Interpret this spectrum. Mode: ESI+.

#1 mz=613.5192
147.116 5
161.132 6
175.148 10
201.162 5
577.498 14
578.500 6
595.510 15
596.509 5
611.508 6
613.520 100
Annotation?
Composition C40H69O4+; not identified further. Observed at 3.3 min.
Peaks: 613.520 C40H69O4+ (precursor); 595.510 C40H67O3+; 577.498 C40H65O2+; 175.148 C13H19+

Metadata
MS platform: maXis
Preparation in this study: Chemically synthesized acyl ester mixtures; LC-MS/MS on Bruker maXis HD Q-ToF, Kinetex polar C18 column, water/acetonitrile with 0.1% formic acid gradient, positive mode.
Run type: standard
Material: synthetic acyl ester mixture with fatty acid C20:2
Method: LC-MS/MS, maXis Q-ToF, positive mode
Data set: Synthetic mixtures of acyl esters
Keywords: acyl esters, lipid
Repository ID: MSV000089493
